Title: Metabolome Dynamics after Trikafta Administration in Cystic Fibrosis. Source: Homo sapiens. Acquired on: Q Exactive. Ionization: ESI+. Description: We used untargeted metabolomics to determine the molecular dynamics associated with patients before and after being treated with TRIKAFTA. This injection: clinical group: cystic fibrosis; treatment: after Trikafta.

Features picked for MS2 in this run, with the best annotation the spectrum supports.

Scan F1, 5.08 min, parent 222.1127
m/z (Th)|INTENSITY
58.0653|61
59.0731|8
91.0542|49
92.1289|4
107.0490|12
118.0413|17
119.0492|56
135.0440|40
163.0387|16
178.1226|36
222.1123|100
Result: Composition C12H16NO3+; not identified further.
Peak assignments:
  58.0653 C3H8N+
  91.0542 C7H7+
  107.0490 C7H7O+
  118.0413 C8H6O+•
  119.0492 C8H7O+
  135.0440 C8H7O2+
  163.0387 C9H7O3+
  178.1226 C11H16NO+
  222.1123 precursor

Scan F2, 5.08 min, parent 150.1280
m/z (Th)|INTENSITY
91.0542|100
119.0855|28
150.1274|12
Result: Composition C10H16N+; not identified further.
Peak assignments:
  91.0542 C7H7+
  119.0855 C9H11+
  150.1274 precursor

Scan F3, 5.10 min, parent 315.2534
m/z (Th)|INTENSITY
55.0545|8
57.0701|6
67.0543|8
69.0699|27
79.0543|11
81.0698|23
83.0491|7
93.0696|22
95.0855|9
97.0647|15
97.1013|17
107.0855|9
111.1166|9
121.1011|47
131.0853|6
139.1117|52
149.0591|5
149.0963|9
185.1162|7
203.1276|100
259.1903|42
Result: [M+H]+, C18H34O4, CCCCOC(=O)CCCCCCCCC(=O)OCCCC, Dibutyl sebacate [level 2]. Compound class: Lipids and lipid-like molecules / Fatty Acyls.
Peak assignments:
  55.0545 C4H7+
  57.0701 C4H9+
  67.0543 C5H7+
  69.0699 C5H9+
  79.0543 C6H7+
  81.0698 C6H9+
  83.0491 C5H7O+
  93.0696 C7H9+
  95.0855 C7H11+
  97.0647 C6H9O+
  97.1013 C7H13+
  107.0855 C8H11+
  111.1166 C8H15+
  121.1011 C9H13+
  131.0853 C10H11+
  139.1117 C9H15O+
  149.0963 C10H13O+
  203.1276 C10H19O4+
  259.1903 C14H27O4+

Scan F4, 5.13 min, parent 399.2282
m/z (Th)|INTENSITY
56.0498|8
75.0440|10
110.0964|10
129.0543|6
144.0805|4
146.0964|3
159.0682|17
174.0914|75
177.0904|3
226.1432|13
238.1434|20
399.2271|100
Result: Tentative: Mitragynine (C23H30N2O4, [M+H]+), CCC1CN2CCc3c([nH]c4cccc(OC)c34)C2CC1C(=COC)C(=O)OC, or a close isomer. Belongs to Alkaloids and derivatives / Corynanthean-type alkaloids.
Peak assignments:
  110.0964 C7H12N+
  129.0543 C6H9O3+
  144.0805 C10H10N+
  159.0682 C10H9NO+•
  174.0914 C11H12NO+
  226.1432 C12H20NO3+
  238.1434 C13H20NO3+
  399.2271 precursor

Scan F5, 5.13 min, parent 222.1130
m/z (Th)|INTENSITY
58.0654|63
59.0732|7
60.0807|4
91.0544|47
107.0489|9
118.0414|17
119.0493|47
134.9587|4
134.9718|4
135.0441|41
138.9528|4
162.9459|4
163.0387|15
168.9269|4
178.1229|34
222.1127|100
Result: Composition C12H16NO3+; not identified further.
Peak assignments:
  58.0654 C3H8N+
  60.0807 C3H10N+
  91.0544 C7H7+
  107.0489 C7H7O+
  118.0414 C8H6O+•
  119.0493 C8H7O+
  135.0441 C8H7O2+
  163.0387 C9H7O3+
  178.1229 C11H16NO+
  222.1127 precursor

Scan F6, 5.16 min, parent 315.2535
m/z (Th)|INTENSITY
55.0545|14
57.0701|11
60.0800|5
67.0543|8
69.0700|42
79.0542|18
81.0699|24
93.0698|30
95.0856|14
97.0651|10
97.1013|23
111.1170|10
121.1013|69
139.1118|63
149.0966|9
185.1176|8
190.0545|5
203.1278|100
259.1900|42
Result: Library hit: Dibutyl sebacate; C18H34O4; [M+H]+; CCCCOC(=O)CCCCCCCCC(=O)OCCCC.
Peak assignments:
  55.0545 C4H7+
  57.0701 C4H9+
  67.0543 C5H7+
  69.0700 C5H9+
  79.0542 C6H7+
  81.0699 C6H9+
  93.0698 C7H9+
  95.0856 C7H11+
  97.0651 C6H9O+
  97.1013 C7H13+
  111.1170 C8H15+
  121.1013 C9H13+
  139.1118 C9H15O+
  149.0966 C10H13O+
  185.1176 C10H17O3+
  203.1278 C10H19O4+
  259.1900 C14H27O4+

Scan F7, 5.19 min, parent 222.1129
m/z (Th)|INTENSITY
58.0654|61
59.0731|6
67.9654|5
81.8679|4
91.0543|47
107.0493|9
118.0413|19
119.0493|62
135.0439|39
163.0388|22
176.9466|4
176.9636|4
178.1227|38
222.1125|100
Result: Composition C12H16NO3+; not identified further.
Peak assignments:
  58.0654 C3H8N+
  91.0543 C7H7+
  107.0493 C7H7O+
  118.0413 C8H6O+•
  119.0493 C8H7O+
  135.0439 C8H7O2+
  163.0388 C9H7O3+
  178.1227 C11H16NO+
  222.1125 precursor

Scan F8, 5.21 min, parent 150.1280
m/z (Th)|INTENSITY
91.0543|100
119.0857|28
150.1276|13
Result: Composition C10H16N+; not identified further.
Peak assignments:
  91.0543 C7H7+
  119.0857 C9H11+
  150.1276 precursor

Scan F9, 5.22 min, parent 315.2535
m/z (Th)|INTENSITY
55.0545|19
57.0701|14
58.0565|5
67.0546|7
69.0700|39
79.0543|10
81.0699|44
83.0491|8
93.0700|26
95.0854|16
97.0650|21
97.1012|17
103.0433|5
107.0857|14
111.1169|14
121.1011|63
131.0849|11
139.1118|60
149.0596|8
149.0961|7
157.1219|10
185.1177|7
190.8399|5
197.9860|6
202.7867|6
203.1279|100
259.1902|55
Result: [M+H]+ of Dibutyl sebacate (C18H34O4); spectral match. CCCCOC(=O)CCCCCCCCC(=O)OCCCC.
Peak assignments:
  55.0545 C4H7+
  57.0701 C4H9+
  67.0546 C5H7+
  69.0700 C5H9+
  79.0543 C6H7+
  81.0699 C6H9+
  83.0491 C5H7O+
  93.0700 C7H9+
  95.0854 C7H11+
  97.0650 C6H9O+
  97.1012 C7H13+
  107.0857 C8H11+
  111.1169 C8H15+
  121.1011 C9H13+
  131.0849 C10H11+
  139.1118 C9H15O+
  149.0961 C10H13O+
  157.1219 C9H17O2+
  185.1177 C10H17O3+
  203.1279 C10H19O4+
  259.1902 C14H27O4+

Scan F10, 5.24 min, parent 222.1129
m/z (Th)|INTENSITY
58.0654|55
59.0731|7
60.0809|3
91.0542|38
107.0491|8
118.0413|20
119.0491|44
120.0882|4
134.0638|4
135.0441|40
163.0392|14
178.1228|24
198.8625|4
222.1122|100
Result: Composition C12H16NO3+; not identified further.
Peak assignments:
  58.0654 C3H8N+
  60.0809 C3H10N+
  91.0542 C7H7+
  107.0491 C7H7O+
  118.0413 C8H6O+•
  119.0491 C8H7O+
  135.0441 C8H7O2+
  163.0392 C9H7O3+
  178.1228 C11H16NO+
  222.1122 precursor

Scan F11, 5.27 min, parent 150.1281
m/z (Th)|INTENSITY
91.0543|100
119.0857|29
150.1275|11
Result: Composition C10H16N+; not identified further.
Peak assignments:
  91.0543 C7H7+
  119.0857 C9H11+
  150.1275 precursor

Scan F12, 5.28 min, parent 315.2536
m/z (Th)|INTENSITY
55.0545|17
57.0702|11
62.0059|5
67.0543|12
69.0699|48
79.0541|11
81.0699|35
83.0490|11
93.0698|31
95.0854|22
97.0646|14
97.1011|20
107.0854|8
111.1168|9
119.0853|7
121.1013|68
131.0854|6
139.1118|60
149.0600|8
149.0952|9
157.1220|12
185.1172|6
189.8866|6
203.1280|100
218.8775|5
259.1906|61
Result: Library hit: Dibutyl sebacate; C18H34O4; [M+H]+; CCCCOC(=O)CCCCCCCCC(=O)OCCCC. (Lipids and lipid-like molecules / Fatty Acyls).
Peak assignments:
  55.0545 C4H7+
  57.0702 C4H9+
  67.0543 C5H7+
  69.0699 C5H9+
  79.0541 C6H7+
  81.0699 C6H9+
  83.0490 C5H7O+
  93.0698 C7H9+
  95.0854 C7H11+
  97.0646 C6H9O+
  97.1011 C7H13+
  107.0854 C8H11+
  111.1168 C8H15+
  119.0853 C9H11+
  121.1013 C9H13+
  131.0854 C10H11+
  139.1118 C9H15O+
  149.0952 C10H13O+
  157.1220 C9H17O2+
  185.1172 C10H17O3+
  203.1280 C10H19O4+
  259.1906 C14H27O4+

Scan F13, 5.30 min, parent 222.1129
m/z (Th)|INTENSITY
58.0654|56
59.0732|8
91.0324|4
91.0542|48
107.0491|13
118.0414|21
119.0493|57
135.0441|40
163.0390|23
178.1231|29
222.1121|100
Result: Composition C12H16NO3+; not identified further.
Peak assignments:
  58.0654 C3H8N+
  91.0542 C7H7+
  107.0491 C7H7O+
  118.0414 C8H6O+•
  119.0493 C8H7O+
  135.0441 C8H7O2+
  163.0390 C9H7O3+
  178.1231 C11H16NO+
  222.1121 precursor

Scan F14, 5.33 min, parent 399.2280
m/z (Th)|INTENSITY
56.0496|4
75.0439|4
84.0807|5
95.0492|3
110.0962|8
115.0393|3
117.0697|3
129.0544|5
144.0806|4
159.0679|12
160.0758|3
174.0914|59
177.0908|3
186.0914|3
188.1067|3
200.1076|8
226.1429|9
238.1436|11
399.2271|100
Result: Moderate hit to Mitragynine, CCC1CN2CCc3c([nH]c4cccc(OC)c34)C2CC1C(=COC)C(=O)OC; C23H30N2O4 as [M+H]+. The formula is firmer than the structure. Class: Corynanthean-type alkaloids.
Peak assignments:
  84.0807 C5H10N+
  110.0962 C7H12N+
  129.0544 C6H9O3+
  144.0806 C10H10N+
  159.0679 C10H9NO+•
  160.0758 C10H10NO+
  174.0914 C11H12NO+
  186.0914 C12H12NO+
  188.1067 C12H14NO+
  200.1076 C13H14NO+
  226.1429 C12H20NO3+
  238.1436 C13H20NO3+
  399.2271 precursor

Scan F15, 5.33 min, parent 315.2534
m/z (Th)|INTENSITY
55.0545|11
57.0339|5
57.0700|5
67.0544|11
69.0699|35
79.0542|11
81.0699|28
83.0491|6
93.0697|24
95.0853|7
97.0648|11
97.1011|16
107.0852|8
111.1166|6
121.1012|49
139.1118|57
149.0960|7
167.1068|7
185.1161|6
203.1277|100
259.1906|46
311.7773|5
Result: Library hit: Dibutyl sebacate; C18H34O4; [M+H]+; C(C)CCOC(=O)CCCCCCCCC(=O)OCCCC. Belongs to Lipids and lipid-like molecules > Fatty Acyls.
Peak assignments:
  55.0545 C4H7+
  57.0339 C3H5O+
  57.0700 C4H9+
  67.0544 C5H7+
  69.0699 C5H9+
  79.0542 C6H7+
  81.0699 C6H9+
  83.0491 C5H7O+
  93.0697 C7H9+
  95.0853 C7H11+
  97.0648 C6H9O+
  97.1011 C7H13+
  107.0852 C8H11+
  111.1166 C8H15+
  121.1012 C9H13+
  139.1118 C9H15O+
  149.0960 C10H13O+
  167.1068 C10H15O2+
  203.1277 C10H19O4+
  259.1906 C14H27O4+

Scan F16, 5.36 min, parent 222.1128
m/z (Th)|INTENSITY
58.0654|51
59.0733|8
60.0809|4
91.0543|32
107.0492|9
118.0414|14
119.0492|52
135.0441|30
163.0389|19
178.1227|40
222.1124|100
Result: Composition C12H16NO3+; not identified further.
Peak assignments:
  58.0654 C3H8N+
  60.0809 C3H10N+
  91.0543 C7H7+
  107.0492 C7H7O+
  118.0414 C8H6O+•
  119.0492 C8H7O+
  135.0441 C8H7O2+
  163.0389 C9H7O3+
  178.1227 C11H16NO+
  222.1124 precursor

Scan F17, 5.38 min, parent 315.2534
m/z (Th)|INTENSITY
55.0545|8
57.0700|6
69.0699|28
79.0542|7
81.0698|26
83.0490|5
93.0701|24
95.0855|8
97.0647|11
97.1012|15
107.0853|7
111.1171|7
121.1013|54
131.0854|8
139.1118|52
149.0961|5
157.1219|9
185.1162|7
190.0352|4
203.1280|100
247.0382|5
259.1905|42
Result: C18H34O4, seen as [M+H]+. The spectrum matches Dibutyl sebacate, CCCCOC(=O)CCCCCCCCC(=O)OCCCC (MSI level 2).
Peak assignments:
  55.0545 C4H7+
  57.0700 C4H9+
  69.0699 C5H9+
  79.0542 C6H7+
  81.0698 C6H9+
  83.0490 C5H7O+
  93.0701 C7H9+
  95.0855 C7H11+
  97.0647 C6H9O+
  97.1012 C7H13+
  107.0853 C8H11+
  111.1171 C8H15+
  121.1013 C9H13+
  131.0854 C10H11+
  139.1118 C9H15O+
  149.0961 C10H13O+
  157.1219 C9H17O2+
  203.1280 C10H19O4+
  259.1905 C14H27O4+

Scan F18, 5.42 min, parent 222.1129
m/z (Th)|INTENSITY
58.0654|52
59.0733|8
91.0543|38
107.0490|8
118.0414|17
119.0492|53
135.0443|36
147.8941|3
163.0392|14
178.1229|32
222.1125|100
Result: Composition C12H16NO3+; not identified further.
Peak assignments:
  58.0654 C3H8N+
  91.0543 C7H7+
  107.0490 C7H7O+
  118.0414 C8H6O+•
  119.0492 C8H7O+
  135.0443 C8H7O2+
  163.0392 C9H7O3+
  178.1229 C11H16NO+
  222.1125 precursor

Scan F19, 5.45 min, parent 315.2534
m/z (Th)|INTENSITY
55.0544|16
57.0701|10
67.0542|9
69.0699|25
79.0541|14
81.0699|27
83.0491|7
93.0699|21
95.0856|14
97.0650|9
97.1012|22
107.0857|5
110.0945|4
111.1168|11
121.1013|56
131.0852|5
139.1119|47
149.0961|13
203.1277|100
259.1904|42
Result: Dibutyl sebacate, C18H34O4, [M+H]+, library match (level 2). SMILES C(CCCCC(=O)OCCCC)CCCC(=O)OCCCC. Class: Lipids and lipid-like molecules > Fatty Acyls.
Peak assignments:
  55.0544 C4H7+
  57.0701 C4H9+
  67.0542 C5H7+
  69.0699 C5H9+
  79.0541 C6H7+
  81.0699 C6H9+
  83.0491 C5H7O+
  93.0699 C7H9+
  95.0856 C7H11+
  97.0650 C6H9O+
  97.1012 C7H13+
  107.0857 C8H11+
  111.1168 C8H15+
  121.1013 C9H13+
  131.0852 C10H11+
  139.1119 C9H15O+
  149.0961 C10H13O+
  203.1277 C10H19O4+
  259.1904 C14H27O4+

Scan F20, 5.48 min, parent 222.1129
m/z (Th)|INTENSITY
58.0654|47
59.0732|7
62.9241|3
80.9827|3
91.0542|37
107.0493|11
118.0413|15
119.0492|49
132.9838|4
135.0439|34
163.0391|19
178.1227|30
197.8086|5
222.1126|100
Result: Composition C12H16NO3+; not identified further.
Peak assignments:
  58.0654 C3H8N+
  91.0542 C7H7+
  107.0493 C7H7O+
  118.0413 C8H6O+•
  119.0492 C8H7O+
  135.0439 C8H7O2+
  163.0391 C9H7O3+
  178.1227 C11H16NO+
  222.1126 precursor
